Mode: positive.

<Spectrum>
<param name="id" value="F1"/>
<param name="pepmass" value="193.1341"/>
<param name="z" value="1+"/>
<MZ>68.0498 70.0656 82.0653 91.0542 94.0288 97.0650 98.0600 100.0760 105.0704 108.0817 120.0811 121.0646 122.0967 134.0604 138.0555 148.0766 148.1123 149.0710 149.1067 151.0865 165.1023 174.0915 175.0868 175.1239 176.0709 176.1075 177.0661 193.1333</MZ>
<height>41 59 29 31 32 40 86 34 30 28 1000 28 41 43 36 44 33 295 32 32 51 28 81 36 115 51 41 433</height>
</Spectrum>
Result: Likely formula C11H16N2O ([M+H]+, ion C11H17N2O+). Retention time: 1.6 min.
Peaks: 68.0498 C4H6N+; 70.0656 C4H8N+; 98.0600 C5H8NO+ (loss of C6H9N); 120.0811 C8H10N+ (loss of C3H7NO); 122.0967 C8H12N+ (loss of C3H5NO); 134.0604 C8H8NO+ (loss of C3H9N); 148.0766 C9H10NO+ (loss of C2H7N); 149.0710 C8H9N2O+ (loss of C3H8); 165.1023 C9H13N2O+ (loss of C2H4); 176.1075 C11H14NO+ (loss of NH3); 193.1333 C11H17N2O+ (precursor)

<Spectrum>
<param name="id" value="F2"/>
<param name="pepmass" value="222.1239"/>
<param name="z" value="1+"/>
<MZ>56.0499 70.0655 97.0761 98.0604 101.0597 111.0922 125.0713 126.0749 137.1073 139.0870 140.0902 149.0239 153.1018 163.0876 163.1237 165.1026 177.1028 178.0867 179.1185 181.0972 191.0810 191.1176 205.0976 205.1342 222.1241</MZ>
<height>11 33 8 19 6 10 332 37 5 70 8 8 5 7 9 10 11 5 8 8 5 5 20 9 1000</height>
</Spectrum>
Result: The ion is C11H16N3O2+. Retention time: 1.6 min.
Peaks: 70.0655 C4H8N+; 98.0604 C5H8NO+; 125.0713 C6H9N2O+ (loss of C5H7NO); 139.0870 C7H11N2O+ (loss of C4H5NO); 205.0976 C11H13N2O2+ (loss of NH3); 222.1241 C11H16N3O2+ (precursor)

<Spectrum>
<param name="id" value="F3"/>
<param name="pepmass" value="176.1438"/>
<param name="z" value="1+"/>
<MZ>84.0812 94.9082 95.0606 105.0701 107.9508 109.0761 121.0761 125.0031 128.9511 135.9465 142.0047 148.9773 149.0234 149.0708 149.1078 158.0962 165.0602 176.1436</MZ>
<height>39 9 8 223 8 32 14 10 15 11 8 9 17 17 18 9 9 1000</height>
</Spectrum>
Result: The ion is C12H18N+. Retention time: 1.7 min.
Peaks: 84.0812 C5H10N+ (loss of C7H8); 105.0701 C8H9+ (loss of C4H9N); 176.1436 C12H18N+ (precursor)

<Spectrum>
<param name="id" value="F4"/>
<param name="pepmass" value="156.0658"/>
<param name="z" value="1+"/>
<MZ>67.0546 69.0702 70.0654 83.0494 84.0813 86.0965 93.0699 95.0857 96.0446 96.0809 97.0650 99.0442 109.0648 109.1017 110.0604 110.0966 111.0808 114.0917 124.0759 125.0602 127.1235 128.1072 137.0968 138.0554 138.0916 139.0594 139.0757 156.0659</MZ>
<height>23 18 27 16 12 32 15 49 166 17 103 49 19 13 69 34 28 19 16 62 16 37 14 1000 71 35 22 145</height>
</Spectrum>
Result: Likely formula C7H9NO3 ([M+H]+, ion C7H10NO3+). Retention time: 1.8 min.
Candidates for C7H9NO3 [M+H]+, with the chance of each: 3-(5-oxo-1,2-dihydropyrrol-4-yl)propanoic acid, O=C(O)CCC1=CCNC1=O: 0.21; 3-(5-methyl-1,3-oxazol-4-yl)propanoic acid, Cc1ocnc1CCC(=O)O: 0.05; not listed: 0.74
Peaks: 96.0446 C5H6NO+ (loss of C2H4O2); 97.0650 C6H9O+ (loss of CHNO2); 99.0442 C5H7O2+ (loss of C2H3NO); 110.0604 C6H8NO+ (loss of CH2O2); 138.0554 C7H8NO2+ (loss of H2O); 156.0659 C7H10NO3+ (precursor)

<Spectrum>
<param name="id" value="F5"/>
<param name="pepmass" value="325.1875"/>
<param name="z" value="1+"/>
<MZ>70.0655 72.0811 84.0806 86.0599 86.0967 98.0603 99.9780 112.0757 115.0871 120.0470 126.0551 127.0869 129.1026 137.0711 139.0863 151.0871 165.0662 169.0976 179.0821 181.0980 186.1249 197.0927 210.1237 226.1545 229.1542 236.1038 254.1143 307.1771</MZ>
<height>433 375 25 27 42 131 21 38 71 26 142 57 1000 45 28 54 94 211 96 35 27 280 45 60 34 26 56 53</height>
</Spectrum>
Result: Likely formula C15H24N4O4 ([M+H]+, ion C15H25N4O4+). Likely class: Carboxylic acids and derivatives. Retention time: 1.8 min.
Candidates for C15H24N4O4 [M+H]+, with the chance of each: CC(NC(=O)C1CCCN1C=O)C(=O)NCC(=O)N1CCCC1 (in silico): 0.16; not listed: 0.84
Peaks: 70.0655 C4H8N+; 72.0811 C4H10N+; 86.0967 C5H12N+; 98.0603 C5H8NO+; 115.0871 C5H11N2O+; 126.0551 C6H8NO2+; 127.0869 C6H11N2O+; 129.1026 C6H13N2O+; 137.0711 C7H9N2O+; 151.0871 C8H11N2O+; 165.0662 C8H9N2O2+; 169.0976 C8H13N2O2+; 179.0821 C9H11N2O2+; 197.0927 C9H13N2O3+; 210.1237 C10H16N3O2+; 254.1143 C11H16N3O4+ (loss of C4H9N); 307.1771 C15H23N4O3+ (loss of H2O)

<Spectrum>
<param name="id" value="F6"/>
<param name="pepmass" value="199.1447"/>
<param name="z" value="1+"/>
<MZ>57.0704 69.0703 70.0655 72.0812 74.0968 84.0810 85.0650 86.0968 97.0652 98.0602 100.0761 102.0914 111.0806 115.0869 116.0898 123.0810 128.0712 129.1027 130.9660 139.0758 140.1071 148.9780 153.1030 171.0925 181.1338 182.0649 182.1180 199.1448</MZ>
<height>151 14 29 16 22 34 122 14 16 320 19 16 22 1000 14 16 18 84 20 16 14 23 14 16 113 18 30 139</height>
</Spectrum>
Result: The ion is C10H19N2O2+. Retention time: 1.8 min.
Peaks: 57.0704 C4H9+; 85.0650 C5H9O+; 98.0602 C5H8NO+; 115.0869 C5H11N2O+ (loss of C5H8O); 129.1027 C6H13N2O+ (loss of C4H6O); 181.1338 C10H17N2O+ (loss of H2O); 199.1448 C10H19N2O2+ (precursor)

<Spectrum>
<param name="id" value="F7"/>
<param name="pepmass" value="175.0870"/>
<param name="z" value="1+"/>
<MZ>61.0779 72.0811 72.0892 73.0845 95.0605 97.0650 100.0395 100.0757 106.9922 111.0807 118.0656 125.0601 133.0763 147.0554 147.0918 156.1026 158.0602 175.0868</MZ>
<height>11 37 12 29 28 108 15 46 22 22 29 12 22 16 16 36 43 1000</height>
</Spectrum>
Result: The ion is C10H11N2O+. Retention time: 1.8 min.
Candidates for C10H10N2O [M+H]+, with the chance of each: edaravone, CC1=NN(c2ccccc2)C(=O)C1: 0.23; not listed: 0.77
Peaks: 95.0605 C5H7N2+ (loss of C5H4O); 97.0650 C6H9O+ (loss of C4H2N2); 118.0656 C8H8N+ (loss of C2H3NO); 133.0763 C8H9N2+ (loss of C2H2O); 147.0554 C8H7N2O+ (loss of C2H4); 147.0918 C9H11N2+ (loss of CO); 158.0602 C10H8NO+ (loss of NH3); 175.0868 C10H11N2O+ (precursor)

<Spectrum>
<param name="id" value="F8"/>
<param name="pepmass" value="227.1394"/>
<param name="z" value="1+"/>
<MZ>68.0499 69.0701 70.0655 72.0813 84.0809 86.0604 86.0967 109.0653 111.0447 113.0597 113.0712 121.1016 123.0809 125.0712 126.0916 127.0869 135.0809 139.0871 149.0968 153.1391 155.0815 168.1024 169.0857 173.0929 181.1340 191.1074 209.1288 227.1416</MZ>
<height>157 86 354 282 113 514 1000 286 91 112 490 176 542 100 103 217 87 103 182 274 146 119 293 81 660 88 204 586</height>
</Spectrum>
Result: Unassigned. Retention time: 1.9 min.

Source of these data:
Sample origin: Homo sapiens
Instrument: Q Exactive
This injection: material: tooth crown (enamel and dentin); treatment: peroxymonosulfate bleaching; method: C18 LC-MS/MS positive mode DDA, Q Exactive
Study: phase 3 300 human teeth samples
Accession: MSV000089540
